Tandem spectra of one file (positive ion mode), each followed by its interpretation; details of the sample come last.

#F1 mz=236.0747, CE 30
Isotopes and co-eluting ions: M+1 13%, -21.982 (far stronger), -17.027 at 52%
219.048 <1.000> C12H11O2S+ (loss of NH3)
218.083 <0.091>
199.967 <0.120>
141.001 <0.296> C6H5O2S+ (*S(=O)(=O)c1ccccc1)
95.049 <0.104> C6H7O+ (loss of C6H7NOS)
72.931 <0.051>
-> Best structure, with high confidence: Diphenylsulfone, O=S(=O)(c1ccccc1)c1ccccc1 (C12H10O2S, [M+NH4]+). Class: Benzene and substituted derivatives. RT = 204 s.
Ranked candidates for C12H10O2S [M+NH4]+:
- Diphenylsulfone, O=S(=O)(c1ccccc1)c1ccccc1, p=0.94
- none of these, p=0.06

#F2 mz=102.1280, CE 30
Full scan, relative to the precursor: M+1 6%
102.128 <1.000> C6H16N+ precursor
74.097 <0.124> C4H12N+ (loss of C2H4)
74.060 <0.023>
72.081 <0.016> C4H10N+ (loss of C2H6)
60.081 <0.383> C3H10N+ (loss of C3H6)
58.065 <0.073> C3H8N+ (loss of C3H8)
-> Composition C6H16N+; not identified further. Class: Organonitrogen compounds. RT = 199 s

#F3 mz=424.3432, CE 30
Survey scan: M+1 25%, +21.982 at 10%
424.343 <0.989> C25H46NO4+ precursor
85.029 <1.000> C4H5O2+
83.086 <0.057> C6H11+
69.070 <0.074> C5H9+
60.081 <0.151> C3H10N+
55.055 <0.052> C4H7+
-> Composition C25H46NO4+; not identified further. Class: Fatty Acyls. RT = 200 s

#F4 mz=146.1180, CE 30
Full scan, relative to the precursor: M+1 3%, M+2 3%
146.118 <0.086> C7H16NO2+ precursor
121.967 <0.063>
87.044 <1.000> C4H7O2+ (loss of C3H9N)
86.096 <0.307> C5H12N+ (loss of C2H4O2)
86.062 <0.051>
-> Composition C7H16NO2+; not identified further. RT = 206 s.
Ranked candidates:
- Acetylcholine, CC(=O)OCC[N+](C)(C)C as [M]+, p=0.22
- 2-[ethyl(methyl)amino]ethyl acetate, CCN(C)CCOC(C)=O as [M+H]+, p=0.07
- none of these, p=0.71

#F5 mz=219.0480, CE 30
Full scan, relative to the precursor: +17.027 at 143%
219.048 <1.000> C12H11O2S+ precursor
141.001 <0.960> C6H5O2S+ (loss of C6H6)
105.045 <0.174>
95.049 <0.586> C6H7O+ (loss of C6H4OS)
89.060 <0.038>
53.039 <0.165> C4H5+ (loss of C8H6O2S)
-> Composition C12H11O2S+; not identified further. Class: Benzene and substituted derivatives. RT = 195 s

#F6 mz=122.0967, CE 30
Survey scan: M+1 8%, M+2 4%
122.097 <1.000> C8H12N+ precursor
107.073 <0.006> C7H9N+•
81.070 <0.006> C6H9+ (loss of C2H3N)
79.054 <0.012> C6H7+ (loss of C2H5N)
-> Composition C8H12N+; not identified further. Class: Pyridines and derivatives. RT = 195 s

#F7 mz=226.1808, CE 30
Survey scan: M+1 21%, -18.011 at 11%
226.180 <0.917> C13H24NO2+ precursor
209.154 <0.427> C13H21O2+ (loss of NH3)
196.794 <0.405>
191.145 <0.239>
180.175 <0.307> C12H22N+ (loss of CH2O2)
173.133 <0.895> C13H17+ (loss of 2 H2O + NH3)
163.148 <0.423> C12H19+ (loss of CH5NO2)
131.085 <0.394> C10H11+ (loss of C3H13NO2)
107.086 <0.634> C8H11+ (loss of C5H13NO2)
95.086 <0.637> C7H11+ (loss of C6H13NO2)
93.070 <0.390> C7H9+ (loss of C6H15NO2)
83.086 <0.309> C6H11+ (loss of C7H13NO2)
81.070 <1.000> C6H9+ (loss of C7H15NO2)
67.054 <0.441> C5H7+ (loss of C8H17NO2)
-> Composition C13H24NO2+; not identified further. RT = 202 s

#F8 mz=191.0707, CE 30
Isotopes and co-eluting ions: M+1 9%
191.071 <1.000> C11H11O3+ precursor
176.048 <0.048> C10H8O3+•
163.076 <0.359> C10H11O2+ (loss of CO)
160.052 <0.037> C10H8O2+•
148.052 <0.090> C9H8O2+•
132.057 <0.018>
105.070 <0.017> C8H9+ (loss of C3H2O3)
-> Composition C11H11O3+; not identified further. RT = 199 s

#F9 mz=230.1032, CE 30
230.102 <1.000> C10H16NO5+ precursor
212.092 <0.157> C10H14NO4+ (loss of H2O)
194.082 <0.034> C10H12NO3+ (loss of 2 H2O)
182.082 <0.163> C9H12NO3+ (loss of CH4O2)
152.071 <0.116> C8H10NO2+ (loss of C2H6O3)
140.071 <0.047> C7H10NO2+ (loss of C3H6O3)
124.088 <0.028>
121.853 <0.025>
98.060 <0.052> C5H8NO+ (loss of C5H8O4)
96.044 <0.039> C5H6NO+ (loss of C5H10O4)
81.034 <0.460> C5H5O+ (loss of C5H11NO4)
-> Ion formula probably C10H16NO5+. RT = 202 s.
Ranked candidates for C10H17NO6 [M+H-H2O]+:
- C=CC(=O)N(C)C1C(O)OC(CO)C(O)C1O, p=0.10
- CC(=O)N(C(C)=O)C1COC(CO)C(O)C1O (in silico), p=0.05
- none of these, p=0.85

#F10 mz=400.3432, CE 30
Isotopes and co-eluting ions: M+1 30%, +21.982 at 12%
400.343 <0.708> C23H46NO4+ precursor
341.269 <0.075> C20H37O4+ (loss of C3H9N)
239.237 <0.030>
144.103 <0.031>
85.029 <1.000> C4H5O2+
60.081 <0.131> C3H10N+
-> Composition C23H46NO4+; not identified further. Class: Fatty Acyls. RT = 204 s

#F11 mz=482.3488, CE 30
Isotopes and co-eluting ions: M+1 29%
464.287 <0.062>
429.301 <1.000> C27H41O4+ (loss of 2 H2O + NH3)
411.290 <0.691> C27H39O3+ (loss of H9NO3)
393.278 <0.156>
385.309 <0.152>
367.300 <0.845> C26H39O+ (loss of CH9NO5)
349.289 <0.156> C26H37+ (loss of CH11NO6)
295.242 <0.146>
227.180 <0.060> C17H23+
213.164 <0.065> C16H21+
159.117 <0.050> C12H15+
157.086 <0.134> C8H13O3+
133.101 <0.047> C10H13+
113.096 <0.135> C7H13O+
-> Ion C27H48NO6+, likely [M+NH4]+ of C27H44O6; structure open. Class: Steroids and steroid derivatives. RT = 202 s.
Ranked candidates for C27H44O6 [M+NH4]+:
- CC(C(=O)O)C(=O)CCC(C)C1CCC2C3C(O)CC4CC(O)CCC4(C)C3CC(O)C12C (in silico), p=0.09
- CC(CC=CC(CO)C(=O)O)C1CCC2C3C(O)CC4CC(O)CCC4(C)C3CC(O)C12C, p=0.04
- none of these, p=0.87

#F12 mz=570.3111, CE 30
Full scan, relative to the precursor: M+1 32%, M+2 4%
570.311 <1.000> C29H48NO8S+ precursor
510.290 <0.719> C27H44NO6S+ (loss of C2H4O2)
492.277 <0.119>
472.342 <0.160>
463.253 <0.119> C26H39O5S+ (loss of C3H9NO3)
454.333 <0.113>
430.333 <0.192> C27H44NO3+ (loss of C2H4O5S)
412.322 <0.768> C27H42NO2+ (loss of C2H6O6S)
394.312 <0.226> C27H40NO+ (loss of C2H8O7S)
365.285 <0.127> C26H37O+
353.178 <0.195> C19H29O4S+
255.211 <0.291> C19H27+
161.133 <0.103> C12H17+
70.065 <0.108> C4H8N+
-> Ion C29H48NO8S+, likely [M+H]+ of C29H47NO8S; structure open. Class: Steroids and steroid derivatives. RT = 195 s

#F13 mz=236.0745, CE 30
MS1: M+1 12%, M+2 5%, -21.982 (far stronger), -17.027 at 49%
219.048 <1.000> C12H11O2S+ (loss of NH3)
180.163 <0.048>
141.001 <0.274> C6H5O2S+ (*S(=O)(=O)c1ccccc1)
95.049 <0.081> C6H7O+ (loss of C6H7NOS)
-> Best structure, with high confidence: Diphenylsulfone, O=S(=O)(c1ccccc1)c1ccccc1 (C12H10O2S, [M+NH4]+). Class: Benzene and substituted derivatives. RT = 197 s.
Ranked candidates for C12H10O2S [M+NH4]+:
- Diphenylsulfone, O=S(=O)(c1ccccc1)c1ccccc1, p=0.95
- none of these, p=0.05

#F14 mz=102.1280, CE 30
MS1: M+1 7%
102.128 <1.000> C6H16N+ precursor
74.097 <0.108> C4H12N+ (loss of C2H4)
74.060 <0.033>
72.081 <0.013>
60.081 <0.377> C3H10N+ (loss of C3H6)
58.065 <0.056> C3H8N+ (loss of C3H8)
-> Composition C6H16N+; not identified further. Class: Organonitrogen compounds. RT = 196 s

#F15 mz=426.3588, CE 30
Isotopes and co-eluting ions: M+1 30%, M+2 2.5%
426.359 <0.888> C25H48NO4+ precursor
367.284 <0.039>
144.102 <0.035>
85.029 <1.000> C4H5O2+
60.081 <0.152> C3H10N+
-> Composition C25H48NO4+; not identified further. Class: Fatty Acyls. RT = 200 s

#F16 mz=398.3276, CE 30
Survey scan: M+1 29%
398.327 <0.778> C23H44NO4+ precursor
339.254 <0.064> C20H35O4+ (loss of C3H9N)
85.029 <1.000> C4H5O2+
60.081 <0.142> C3H10N+
-> Composition C23H44NO4+; not identified further. Class: Fatty Acyls. RT = 207 s

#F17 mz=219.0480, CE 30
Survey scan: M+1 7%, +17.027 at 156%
219.048 <1.000> C12H11O2S+ precursor
141.001 <0.955> C6H5O2S+ (loss of C6H6)
105.045 <0.209>
95.049 <0.608> C6H7O+ (loss of C6H4OS)
89.060 <0.039>
53.039 <0.169> C4H5+ (loss of C8H6O2S)
-> Ion C12H11O2S+, likely [M+H]+ of C12H10O2S; structure open. Class: Benzene and substituted derivatives. RT = 204 s.
Ranked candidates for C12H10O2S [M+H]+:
- Diphenylsulfone, O=S(=O)(c1ccccc1)c1ccccc1, p=0.45
- none of these, p=0.55

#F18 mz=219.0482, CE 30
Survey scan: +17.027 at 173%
219.048 <1.000> C12H11O2S+ precursor
141.001 <0.967> C6H5O2S+ (loss of C6H6)
105.045 <0.224>
95.049 <0.671> C6H7O+ (loss of C6H4OS)
89.060 <0.045>
77.039 <0.035>
53.039 <0.183> C4H5+ (loss of C8H6O2S)
-> Ion C12H11O2S+, likely [M+H]+ of C12H10O2S; structure open. Class: Benzene and substituted derivatives. RT = 200 s.
Ranked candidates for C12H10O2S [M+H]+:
- Diphenylsulfone, O=S(=O)(c1ccccc1)c1ccccc1, p=0.45
- none of these, p=0.55

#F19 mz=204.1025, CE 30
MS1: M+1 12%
204.103 <1.000> C12H14NO2+ precursor
189.079 <0.011> C11H11NO2+•
133.089 <0.015>
97.948 <0.008>
82.012 <0.008>
54.018 <0.006>
-> Composition C12H14NO2+; not identified further. RT = 201 s.
Ranked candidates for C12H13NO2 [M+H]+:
- 7-(Dimethylamino)-4-methylcoumarin, Cc1cc(=O)oc2cc(N(C)C)ccc12, p=0.27
- 4,6-dimethyl-7-(methylamino)chromen-2-one, CNc1cc2oc(=O)cc(C)c2cc1C, p=0.09
- 6-(dimethylamino)-3-methylchromen-2-one, Cc1cc2cc(N(C)C)ccc2oc1=O, p=0.04
- none of these, p=0.60

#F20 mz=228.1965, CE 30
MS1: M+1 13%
228.197 <0.264> C13H26NO2+ precursor
211.170 <0.246> C13H23O2+ (loss of NH3)
193.160 <0.538> C13H21O+ (loss of H2O + NH3)
183.113 <0.230>
175.148 <0.806> C13H19+ (loss of 2 H2O + NH3)
141.001 <0.244>
119.085 <0.241> C9H11+ (loss of C4H15NO2)
109.101 <0.902> C8H13+ (loss of C5H13NO2)
97.101 <0.354> C7H13+ (loss of C6H13NO2)
95.086 <1.000> C7H11+ (loss of C6H15NO2)
83.086 <0.502> C6H11+ (loss of C7H15NO2)
81.070 <0.443> C6H9+ (loss of C7H17NO2)
67.054 <0.228> C5H7+ (loss of C8H19NO2)
55.055 <0.246> C4H7+ (loss of C9H19NO2)
-> Composition C13H26NO2+; not identified further. Class: Fatty Acyls. RT = 198 s

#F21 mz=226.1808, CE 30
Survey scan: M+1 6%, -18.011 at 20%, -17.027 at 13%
226.180 <1.000> C13H24NO2+ precursor
209.155 <0.414> C13H21O2+ (loss of NH3)
196.819 <0.377>
180.175 <0.362> C12H22N+ (loss of CH2O2)
173.133 <0.991> C13H17+ (loss of 2 H2O + NH3)
163.149 <0.507> C12H19+ (loss of CH5NO2)
131.086 <0.349> C10H11+ (loss of C3H13NO2)
121.101 <0.281> C9H13+ (loss of C4H11NO2)
107.086 <0.677> C8H11+ (loss of C5H13NO2)
95.086 <0.918> C7H11+ (loss of C6H13NO2)
93.070 <0.295> C7H9+ (loss of C6H15NO2)
83.086 <0.305> C6H11+ (loss of C7H13NO2)
81.070 <0.918> C6H9+ (loss of C7H15NO2)
67.054 <0.310> C5H7+ (loss of C8H17NO2)
-> Composition C13H24NO2+; not identified further. RT = 198 s

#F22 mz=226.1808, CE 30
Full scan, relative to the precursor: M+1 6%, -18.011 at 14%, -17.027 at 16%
226.181 <0.824> C13H24NO2+ precursor
209.155 <0.301> C13H21O2+ (loss of NH3)
196.812 <0.433>
191.143 <0.252> C13H19O+ (loss of H2O + NH3)
180.175 <0.331> C12H22N+ (loss of CH2O2)
173.133 <0.960> C13H17+ (loss of 2 H2O + NH3)
163.148 <0.510> C12H19+ (loss of CH5NO2)
149.133 <0.250> C11H17+ (loss of C2H7NO2)
131.086 <0.292> C10H11+ (loss of C3H13NO2)
107.086 <0.548> C8H11+ (loss of C5H13NO2)
95.086 <0.844> C7H11+ (loss of C6H13NO2)
93.070 <0.373> C7H9+ (loss of C6H15NO2)
83.086 <0.296> C6H11+ (loss of C7H13NO2)
81.070 <1.000> C6H9+ (loss of C7H15NO2)
-> Composition C13H24NO2+; not identified further. RT = 205 s

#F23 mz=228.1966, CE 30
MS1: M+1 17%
228.197 <0.191> C13H26NO2+ precursor
193.160 <0.358> C13H21O+ (loss of H2O + NH3)
175.149 <0.780> C13H19+ (loss of 2 H2O + NH3)
151.149 <0.165> C11H19+ (loss of C2H7NO2)
141.001 <0.171>
133.101 <0.187> C10H13+ (loss of C3H13NO2)
109.101 <0.708> C8H13+ (loss of C5H13NO2)
97.101 <0.271> C7H13+ (loss of C6H13NO2)
95.086 <1.000> C7H11+ (loss of C6H15NO2)
83.086 <0.422> C6H11+ (loss of C7H15NO2)
81.070 <0.404> C6H9+ (loss of C7H17NO2)
69.070 <0.247> C5H9+ (loss of C8H17NO2)
67.054 <0.281> C5H7+ (loss of C8H19NO2)
55.055 <0.159> C4H7+ (loss of C9H19NO2)
-> Composition C13H26NO2+; not identified further. RT = 205 s

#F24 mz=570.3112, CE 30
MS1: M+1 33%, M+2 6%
570.311 <1.000> C29H48NO8S+ precursor
510.290 <0.671> C27H44NO6S+ (loss of C2H4O2)
492.279 <0.100> C27H42NO5S+ (loss of C2H6O3)
472.343 <0.199> C29H46NO4+ (loss of H2O4S)
463.253 <0.127> C26H39O5S+ (loss of C3H9NO3)
454.333 <0.119>
430.333 <0.167> C27H44NO3+ (loss of C2H4O5S)
412.322 <0.861> C27H42NO2+ (loss of C2H6O6S)
394.311 <0.261> C27H40NO+ (loss of C2H8O7S)
365.285 <0.146> C26H37O+
353.179 <0.194> C19H29O4S+
255.212 <0.328> C19H27+
161.133 <0.079> C12H17+
70.065 <0.101> C4H8N+
-> Ion C29H48NO8S+, likely [M+H]+ of C29H47NO8S; structure open. Class: Steroids and steroid derivatives. RT = 206 s

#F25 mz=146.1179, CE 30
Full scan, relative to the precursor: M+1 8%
146.118 <0.145> C7H16NO2+ precursor
87.044 <1.000> C4H7O2+ (loss of C3H9N)
86.097 <0.443> C5H12N+ (loss of C2H4O2)
60.081 <0.072> C3H10N+ (loss of C4H6O2)
-> Composition C7H16NO2+; not identified further. Class: Carboxylic acids and derivatives. RT = 202 s

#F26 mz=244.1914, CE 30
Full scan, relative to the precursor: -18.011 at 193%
230.056 <0.129>
226.181 <1.000> C13H24NO2+ (loss of H2O)
181.159 <0.410> C12H21O+ (loss of CH5NO2)
163.148 <0.226> C12H19+ (loss of CH7NO3)
121.101 <0.159> C9H13+ (loss of C4H13NO3)
107.086 <0.145> C8H11+ (loss of C5H15NO3)
97.102 <0.246> C7H13+ (loss of C6H13NO3)
83.086 <0.232> C6H11+ (loss of C7H15NO3)
81.070 <0.211> C6H9+ (loss of C7H17NO3)
78.043 <0.107>
69.070 <0.121> C5H9+ (loss of C8H17NO3)
-> Ion C13H26NO3+, likely [M+H]+ of C13H25NO3; structure open. Class: Fatty Acyls. RT = 205 s.
Ranked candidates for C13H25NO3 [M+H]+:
- 12-formamidododecanoic acid, O=CNCCCCCCCCCCCC(=O)O, p=0.16
- N-Undecanoylglycine, CCCCCCCCCCC(=O)NCC(=O)O, p=0.09
- 13-amino-13-oxotridecanoic acid, NC(=O)CCCCCCCCCCCC(=O)O (in silico), p=0.03
- none of these, p=0.72

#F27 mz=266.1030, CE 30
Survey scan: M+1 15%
191.071 <1.000> C11H11O3+ (loss of C2H5NO2)
163.076 <0.038>
-> Composition C13H16NO5+; not identified further. RT = 207 s

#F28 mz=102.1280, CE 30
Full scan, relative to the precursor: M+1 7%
102.128 <1.000> C6H16N+ precursor
74.097 <0.139> C4H12N+ (loss of C2H4)
74.060 <0.020>
60.081 <0.387> C3H10N+ (loss of C3H6)
58.065 <0.060> C3H8N+ (loss of C3H8)
-> Composition C6H16N+; not identified further. RT = 206 s

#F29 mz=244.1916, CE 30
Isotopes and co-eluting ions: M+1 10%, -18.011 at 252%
244.193 <0.131> C13H26NO3+ precursor
226.181 <1.000> C13H24NO2+ (loss of H2O)
181.159 <0.432> C12H21O+ (loss of CH5NO2)
179.909 <0.092>
163.148 <0.425> C12H19+ (loss of CH7NO3)
132.022 <0.098>
121.101 <0.143> C9H13+ (loss of C4H13NO3)
97.102 <0.131> C7H13+ (loss of C6H13NO3)
83.086 <0.414> C6H11+ (loss of C7H15NO3)
81.070 <0.158> C6H9+ (loss of C7H17NO3)
72.952 <0.115>
54.045 <0.091>
-> Ion C13H26NO3+, likely [M+H]+ of C13H25NO3; structure open. RT = 196 s.
Ranked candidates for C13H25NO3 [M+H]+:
- 12-formamidododecanoic acid, O=CNCCCCCCCCCCCC(=O)O, p=0.16
- N-Undecanoylglycine, CCCCCCCCCCC(=O)NCC(=O)O, p=0.09
- 13-amino-13-oxotridecanoic acid, NC(=O)CCCCCCCCCCCC(=O)O (in silico), p=0.03
- none of these, p=0.72

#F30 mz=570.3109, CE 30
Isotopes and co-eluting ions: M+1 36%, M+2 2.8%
570.311 <1.000> C29H48NO8S+ precursor
510.289 <0.704> C27H44NO6S+ (loss of C2H4O2)
492.279 <0.097> C27H42NO5S+ (loss of C2H6O3)
472.342 <0.173> C29H46NO4+ (loss of H2O4S)
463.253 <0.141> C26H39O5S+ (loss of C3H9NO3)
454.332 <0.133>
430.332 <0.153> C27H44NO3+ (loss of C2H4O5S)
412.322 <0.893> C27H42NO2+ (loss of C2H6O6S)
394.311 <0.260> C27H40NO+ (loss of C2H8O7S)
365.285 <0.135> C26H37O+
353.179 <0.163> C19H29O4S+
255.211 <0.336> C19H27+
161.133 <0.089> C12H17+
70.065 <0.106> C4H8N+
-> Ion C29H48NO8S+, likely [M+H]+ of C29H47NO8S; structure open. Class: Steroids and steroid derivatives. RT = 202 s

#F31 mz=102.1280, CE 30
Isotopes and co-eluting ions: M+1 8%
102.128 <1.000> C6H16N+ precursor
74.097 <0.129> C4H12N+ (loss of C2H4)
74.060 <0.018>
72.081 <0.014>
60.081 <0.398> C3H10N+ (loss of C3H6)
58.065 <0.057> C3H8N+ (loss of C3H8)
-> Composition C6H16N+; not identified further. Class: Organonitrogen compounds. RT = 203 s

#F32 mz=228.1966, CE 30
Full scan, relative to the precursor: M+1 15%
193.159 <0.397> C13H21O+ (loss of H2O + NH3)
183.113 <0.265>
175.149 <0.792> C13H19+ (loss of 2 H2O + NH3)
151.148 <0.180> C11H19+ (loss of C2H7NO2)
141.000 <0.217>
119.086 <0.215> C9H11+ (loss of C4H15NO2)
109.102 <0.554> C8H13+ (loss of C5H13NO2)
97.101 <0.350> C7H13+ (loss of C6H13NO2)
95.086 <1.000> C7H11+ (loss of C6H15NO2)
83.086 <0.480> C6H11+ (loss of C7H15NO2)
81.070 <0.454> C6H9+ (loss of C7H17NO2)
69.070 <0.238> C5H9+ (loss of C8H17NO2)
67.054 <0.269> C5H7+ (loss of C8H19NO2)
55.055 <0.185> C4H7+ (loss of C9H19NO2)
-> Composition C13H26NO2+; not identified further. RT = 202 s

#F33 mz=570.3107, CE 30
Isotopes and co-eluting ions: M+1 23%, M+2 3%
570.311 <1.000> C29H48NO8S+ precursor
510.289 <0.709> C27H44NO6S+ (loss of C2H4O2)
492.280 <0.097> C27H42NO5S+ (loss of C2H6O3)
472.343 <0.194> C29H46NO4+ (loss of H2O4S)
463.251 <0.140> C26H39O5S+ (loss of C3H9NO3)
454.333 <0.121>
430.334 <0.242> C27H44NO3+ (loss of C2H4O5S)
412.322 <0.887> C27H42NO2+ (loss of C2H6O6S)
394.311 <0.238> C27H40NO+ (loss of C2H8O7S)
365.285 <0.174> C26H37O+
353.178 <0.208>
255.211 <0.339> C19H27+
161.133 <0.109> C12H17+
70.065 <0.122> C4H8N+
-> Ion C29H48NO8S+, likely [M+H]+ of C29H47NO8S; structure open. RT = 199 s

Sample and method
Sample origin: Homo sapiens
Acquired on: Thermo Q Exactive Plus Orbitrap
Study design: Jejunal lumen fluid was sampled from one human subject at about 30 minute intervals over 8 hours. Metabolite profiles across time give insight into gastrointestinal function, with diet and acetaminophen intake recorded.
Material: jejunum lumen supernatant
Time: time point 12
Method: HILIC, positive mode
Run details: factor: Time point 12
Project: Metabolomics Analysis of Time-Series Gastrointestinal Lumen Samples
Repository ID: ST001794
